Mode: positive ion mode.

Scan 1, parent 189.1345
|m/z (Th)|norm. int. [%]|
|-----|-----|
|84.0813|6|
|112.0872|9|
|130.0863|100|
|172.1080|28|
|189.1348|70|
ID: Peaks explained: 172.1080 C7H14N3O2+, 130.0863 C6H12NO2+, 112.0872 C5H10N3+, 84.0813 C5H10N+. Composition C7H17N4O2+; not identified further. tR 0.8 min.

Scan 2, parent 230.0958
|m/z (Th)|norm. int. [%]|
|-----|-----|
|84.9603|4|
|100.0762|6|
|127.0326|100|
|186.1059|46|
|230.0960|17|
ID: Main product ions: 186.1059 C8H16N3S+, 127.0326 C5H7N2S+. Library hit: Ergothioneine; C9H15N3O2S; [M+H]+; C[N+](C)(C)C(Cc1c[nH]c(=S)[nH]1)C(=O)[O-]. tR 0.8 min.

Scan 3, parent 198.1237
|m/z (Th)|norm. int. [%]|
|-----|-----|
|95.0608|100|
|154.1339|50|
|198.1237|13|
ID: Peaks explained: 154.1339 C8H16N3+, 95.0608 C5H7N2+. Composition C9H16N3O2+; not identified further. tR 0.8 min.
Candidates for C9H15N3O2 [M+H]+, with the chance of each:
- Hercynine, C[N+](C)(C)C(Cc1cnc[nH]1)C(=O)[O-] 0.36
- CC(CC(=O)O)NCCc1c[nH]cn1 0.03
- something else 0.61

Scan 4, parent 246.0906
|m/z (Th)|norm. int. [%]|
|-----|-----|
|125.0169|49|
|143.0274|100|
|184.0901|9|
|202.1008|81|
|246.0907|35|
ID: Ion C9H16N3O3S+, likely [M]+ of C9H16N3O3S; structure open. tR 0.8 min.
Candidates, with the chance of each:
- C[N+](C)(C)C(C(=O)[O-])C(O)c1c[nH]c(=S)[nH]1 as [M]+ 0.18
- C[N+](C)(C)C(Cc1cnc(SO)[nH]1)C(=O)O as [M]+ 0.06
- something else 0.76

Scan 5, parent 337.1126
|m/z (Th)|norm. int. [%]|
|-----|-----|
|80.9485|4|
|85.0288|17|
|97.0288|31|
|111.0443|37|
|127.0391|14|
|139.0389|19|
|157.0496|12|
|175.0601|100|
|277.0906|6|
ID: Assigned ions: 175.0601 C7H11O5+, 111.0443 C6H7O2+. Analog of 4-hydroxy-5-[[(2R,3R,4S,5S,6R)-3,4,5-trihydroxy-6-(hydroxymethyl)oxan-2-yl]oxymethyl]oxolan-2-one (O=C1CC(O)C(COC2OC(CO)C(O)C(O)C2O)O1); mass difference +42.0106, +C2H2O. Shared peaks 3, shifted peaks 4. Formula C13H20O10, [M+H]+. Probably an acetyl group added; the site is not known. The link is tentative. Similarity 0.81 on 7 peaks. tR 0.8 min.

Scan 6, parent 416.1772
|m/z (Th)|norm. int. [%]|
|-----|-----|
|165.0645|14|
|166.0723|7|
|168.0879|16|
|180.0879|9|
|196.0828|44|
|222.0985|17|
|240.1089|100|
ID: Fragments: 222.0985 C9H12N5O2+, 196.0828 C7H10N5O2+, 180.0879 C7H10N5O+, 168.0879 C6H10N5O+, 166.0723 C6H8N5O+. Ion C16H26N5O8+, likely [M+H]+ of C16H25N5O8; structure open. tR 0.9 min.

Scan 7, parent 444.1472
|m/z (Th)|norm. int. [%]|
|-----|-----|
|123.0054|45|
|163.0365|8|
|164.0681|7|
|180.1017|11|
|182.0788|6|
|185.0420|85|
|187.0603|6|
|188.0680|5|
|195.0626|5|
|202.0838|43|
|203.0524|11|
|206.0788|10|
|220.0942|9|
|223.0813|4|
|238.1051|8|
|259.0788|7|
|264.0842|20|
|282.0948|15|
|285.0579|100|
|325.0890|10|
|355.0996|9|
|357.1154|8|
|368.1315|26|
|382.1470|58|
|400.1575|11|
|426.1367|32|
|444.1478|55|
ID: Fragments: 382.1470 C16H25NNaO8+, 285.0579 C10H14NaO8+, 185.0420 C6H10NaO5+, 123.0054 C4H4NaO3+. Formula C17H27NO11 ([M+Na]+), rings plus double bonds: 5. No structure assigned. tR 0.9 min.

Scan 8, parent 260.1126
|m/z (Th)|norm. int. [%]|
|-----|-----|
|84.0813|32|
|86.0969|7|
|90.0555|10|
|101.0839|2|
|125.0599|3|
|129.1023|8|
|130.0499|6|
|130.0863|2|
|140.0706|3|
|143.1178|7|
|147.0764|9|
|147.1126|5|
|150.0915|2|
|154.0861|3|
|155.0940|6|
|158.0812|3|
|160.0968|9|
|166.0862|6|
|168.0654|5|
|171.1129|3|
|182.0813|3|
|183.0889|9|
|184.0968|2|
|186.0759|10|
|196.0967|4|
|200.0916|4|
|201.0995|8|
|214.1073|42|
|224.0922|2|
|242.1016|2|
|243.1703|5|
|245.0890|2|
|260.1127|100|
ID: Ion C11H18NO6+, likely [M+H]+ of C11H17NO6; structure open. Class: Carboxylic acids and derivatives. tR 1.0 min.
Candidates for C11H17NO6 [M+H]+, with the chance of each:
- COC1=C(NC(C)C(=O)O)CC(O)(CO)CC1=O 0.21
- COC1=C(N(C)CC(=O)O)CC(O)(CO)CC1=O (in silico) 0.03
- something else 0.76

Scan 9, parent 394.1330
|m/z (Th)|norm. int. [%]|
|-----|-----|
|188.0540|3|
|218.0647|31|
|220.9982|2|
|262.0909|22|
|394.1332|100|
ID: Ion C14H21N5NaO7+, likely [M+Na]+ of C14H21N5O7; structure open. Another ion of the same compound would help confirm this. tR 1.0 min.

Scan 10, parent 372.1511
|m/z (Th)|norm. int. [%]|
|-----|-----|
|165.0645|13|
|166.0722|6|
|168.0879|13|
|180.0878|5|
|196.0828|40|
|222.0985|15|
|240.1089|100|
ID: Fragment formulas: 196.0828 C7H10N5O2+, 168.0879 C6H10N5O+, 166.0722 C6H8N5O+. Ion C14H22N5O7+, likely [M+H]+ of C14H21N5O7; structure open. tR 1.0 min.

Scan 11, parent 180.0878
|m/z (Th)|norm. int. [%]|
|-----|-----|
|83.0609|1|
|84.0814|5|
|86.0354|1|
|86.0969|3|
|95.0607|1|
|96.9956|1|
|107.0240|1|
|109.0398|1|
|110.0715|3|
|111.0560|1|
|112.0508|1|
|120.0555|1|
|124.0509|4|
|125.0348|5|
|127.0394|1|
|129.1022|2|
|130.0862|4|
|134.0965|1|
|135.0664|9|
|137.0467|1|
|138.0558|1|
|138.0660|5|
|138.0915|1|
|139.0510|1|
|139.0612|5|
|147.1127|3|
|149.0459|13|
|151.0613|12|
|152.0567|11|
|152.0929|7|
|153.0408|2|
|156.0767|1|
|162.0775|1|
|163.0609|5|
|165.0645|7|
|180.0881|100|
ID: Main product ions: 152.0929 C6H10N5+, 152.0567 C5H6N5O+, 151.0613 C6H7N4O+, 149.0459 C6H5N4O+, 139.0612 C5H7N4O+, 135.0664 C6H7N4+. Composition C7H10N5O+; not identified further. tR 1.0 min.

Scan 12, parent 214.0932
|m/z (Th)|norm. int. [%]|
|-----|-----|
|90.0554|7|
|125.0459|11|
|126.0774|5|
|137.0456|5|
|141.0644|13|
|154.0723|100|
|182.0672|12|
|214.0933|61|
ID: Peaks explained: 182.0672 C6H8N5O2+, 154.0723 C5H8N5O+. Ion C7H12N5O3+, likely [M+H]+ of C7H11N5O3; structure open. tR 1.0 min.
Candidates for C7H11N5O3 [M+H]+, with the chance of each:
- COC(=O)CNc1nc(N)[nH]c(=O)c1N (in silico) 0.18
- something else 0.82

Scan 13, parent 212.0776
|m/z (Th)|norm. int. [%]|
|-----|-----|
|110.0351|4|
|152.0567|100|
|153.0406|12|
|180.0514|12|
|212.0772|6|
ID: Fragment formulas: 180.0514 C6H6N5O2+, 153.0406 C5H5N4O2+, 152.0567 C5H6N5O+, 110.0351 C4H4N3O+. Ion C7H10N5O3+, likely [M+H]+ of C7H9N5O3; structure open. tR 1.1 min.

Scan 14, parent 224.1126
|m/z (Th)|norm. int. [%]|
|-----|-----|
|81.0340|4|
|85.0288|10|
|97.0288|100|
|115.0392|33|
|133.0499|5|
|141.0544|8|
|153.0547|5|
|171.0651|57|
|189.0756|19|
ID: Assigned ions: 171.0651 C8H11O4+, 115.0392 C5H7O3+, 97.0288 C5H5O2+. Ion C8H18NO6+, likely [M+NH4]+ of C8H14O6; structure open. tR 1.1 min.

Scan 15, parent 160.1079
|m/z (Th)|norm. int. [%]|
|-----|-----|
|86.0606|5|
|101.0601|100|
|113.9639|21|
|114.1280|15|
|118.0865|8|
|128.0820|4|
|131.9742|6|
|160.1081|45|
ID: Fragments: 118.0865 C5H12NO2+, 101.0601 C5H9O2+. Ion C6H14N3O2+, likely [M+H]+ of C6H13N3O2; structure open. Class: Carboxylic acids and derivatives. tR 1.1 min.
Candidates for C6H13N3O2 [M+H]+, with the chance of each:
- Guanidinobutyric acid methyl ester, COC(=O)CCCNC(=N)N 0.37
- delta-guanidinovaleric acid, N=C(N)NCCCCC(=O)O 0.07
- something else 0.56

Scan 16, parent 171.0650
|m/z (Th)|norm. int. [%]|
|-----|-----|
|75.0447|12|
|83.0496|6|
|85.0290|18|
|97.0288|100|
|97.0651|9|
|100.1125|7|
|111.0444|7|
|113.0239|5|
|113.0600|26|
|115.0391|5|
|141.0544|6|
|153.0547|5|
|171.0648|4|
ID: Assigned ions: 113.0600 C6H9O2+, 111.0444 C6H7O2+, 97.0651 C6H9O+, 97.0288 C5H5O2+, 85.0290 C4H5O2+, 75.0447 C3H7O2+. Composition C8H11O4+; not identified further. tR 1.1 min.

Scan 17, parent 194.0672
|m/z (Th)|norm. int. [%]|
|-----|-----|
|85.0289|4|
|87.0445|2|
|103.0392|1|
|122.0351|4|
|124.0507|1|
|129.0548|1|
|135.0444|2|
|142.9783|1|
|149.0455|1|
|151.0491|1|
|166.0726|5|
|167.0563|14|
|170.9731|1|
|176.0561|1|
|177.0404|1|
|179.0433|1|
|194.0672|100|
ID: Fragments: 177.0404 C7H5N4O2+, 167.0563 C6H7N4O2+, 166.0726 C6H8N5O+, 149.0455 C6H5N4O+, 122.0351 C5H4N3O+, 85.0289 C4H5O2+. Ion C7H8N5O2+, likely [M+H]+ of C7H7N5O2; structure open. tR 1.2 min.
Candidates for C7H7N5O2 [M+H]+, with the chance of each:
- 6-(hydroxymethyl)-2-imino-1H-pteridin-4-ol, N=c1nc(O)c2nc(CO)cnc2[nH]1 0.30
- 2-amino-3-methyl-5H-pteridine-4,6-dione, Cn1c(N)nc2ncc(=O)[nH]c2c1=O 0.08
- 2-amino-7-methyl-3,5-dihydropteridine-4,6-dione, Cc1nc2[nH]c(=N)nc(O)c2[nH]c1=O 0.05
- 2-amino-3-methyl-8H-pteridine-4,7-dione, Cn1c(N)nc2[nH]c(=O)cnc2c1=O 0.03
- something else 0.54

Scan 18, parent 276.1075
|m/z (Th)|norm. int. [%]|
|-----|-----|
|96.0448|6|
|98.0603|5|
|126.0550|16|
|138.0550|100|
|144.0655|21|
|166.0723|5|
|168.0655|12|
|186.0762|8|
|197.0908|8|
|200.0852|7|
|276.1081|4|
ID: Composition C11H18NO7+; not identified further. tR 1.3 min.

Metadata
Source given for the study: environmental samples
Instrument: Q Exactive
Preparation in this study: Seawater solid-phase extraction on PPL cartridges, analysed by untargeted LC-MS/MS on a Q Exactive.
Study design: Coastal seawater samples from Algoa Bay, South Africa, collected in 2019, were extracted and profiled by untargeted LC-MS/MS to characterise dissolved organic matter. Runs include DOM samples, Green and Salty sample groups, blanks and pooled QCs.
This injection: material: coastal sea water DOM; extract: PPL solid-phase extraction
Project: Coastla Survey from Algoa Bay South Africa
